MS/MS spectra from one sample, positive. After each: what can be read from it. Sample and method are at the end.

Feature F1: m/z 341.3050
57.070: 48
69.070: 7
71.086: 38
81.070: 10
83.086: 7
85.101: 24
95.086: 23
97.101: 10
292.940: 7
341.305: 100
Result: Composition C21H41O3+; not identified further. Likely class: Glycerolipids. Retention time: 9.3 min.
Peak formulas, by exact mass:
  57.070 C4H9+
  69.070 C5H9+
  71.086 C5H11+
  81.070 C6H9+
  83.086 C6H11+
  85.101 C6H13+
  95.086 C7H11+
  97.101 C7H13+
  341.305 precursor

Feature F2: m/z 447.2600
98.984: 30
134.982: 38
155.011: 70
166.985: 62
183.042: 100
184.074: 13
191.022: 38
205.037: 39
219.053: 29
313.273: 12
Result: No annotation. Retention time: 8.8 min.

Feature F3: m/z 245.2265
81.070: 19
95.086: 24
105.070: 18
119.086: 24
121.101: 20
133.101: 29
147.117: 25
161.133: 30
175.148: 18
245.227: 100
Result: Composition C18H29+; not identified further. Retention time: 8.8 min.
Peak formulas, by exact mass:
  81.070 C6H9+
  95.086 C7H11+
  105.070 C8H9+
  119.086 C9H11+
  121.101 C9H13+
  133.101 C10H13+
  147.117 C11H15+ (C7H14 lost)
  161.133 C12H17+ (C6H12 lost)
  175.148 C13H19+ (C5H10 lost)
  245.227 precursor

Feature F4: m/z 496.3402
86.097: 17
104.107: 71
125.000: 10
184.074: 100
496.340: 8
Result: lysophosphatidylcholine; LPC 16:0; C24H50NO7P; [M+H]+. Retention time: 8.7 min.
Peak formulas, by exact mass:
  86.097 C5H12N+
  104.107 C5H14NO+
  125.000 C2H6O4P+
  184.074 C5H15NO4P+
  496.340 precursor

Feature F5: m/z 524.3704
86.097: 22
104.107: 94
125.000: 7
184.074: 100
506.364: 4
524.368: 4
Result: Level 3: LPC 18:0 | C26H54NO7P | [M+H]+. Branching and the place of the chain on the backbone are not determined. Retention time: 9.0 min.
Peak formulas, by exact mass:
  86.097 C5H12N+
  104.107 C5H14NO+
  125.000 C2H6O4P+
  184.074 C5H15NO4P+
  524.368 precursor

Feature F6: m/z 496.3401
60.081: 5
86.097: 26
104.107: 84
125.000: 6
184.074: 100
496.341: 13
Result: lysophosphatidylcholine; LPC 16:0; C24H50NO7P; [M+H]+. Retention time: 11.8 min.
Peak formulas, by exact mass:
  60.081 C3H10N+
  86.097 C5H12N+
  104.107 C5H14NO+
  125.000 C2H6O4P+
  184.074 C5H15NO4P+
  496.341 precursor

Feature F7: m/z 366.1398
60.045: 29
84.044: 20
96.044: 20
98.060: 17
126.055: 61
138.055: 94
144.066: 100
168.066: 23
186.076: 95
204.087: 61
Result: Composition C14H24NO10+; not identified further. Likely class: Organooxygen compounds. Retention time: 11.8 min.
Peak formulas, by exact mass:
  60.045 C2H6NO+
  84.044 C4H6NO+
  96.044 C5H6NO+
  98.060 C5H8NO+
  126.055 C6H8NO2+
  138.055 C7H8NO2+
  144.066 C6H10NO3+
  168.066 C8H10NO3+
  186.076 C8H12NO4+
  204.087 C8H14NO5+

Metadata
Sample origin: Mus musculus
Mass spectrometer: Q Exactive
Extract: methanol-water (1:1)
Method: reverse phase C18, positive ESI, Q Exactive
Data set: ABX 3D Mouse Plates 1-16
Tags: 3DMouse
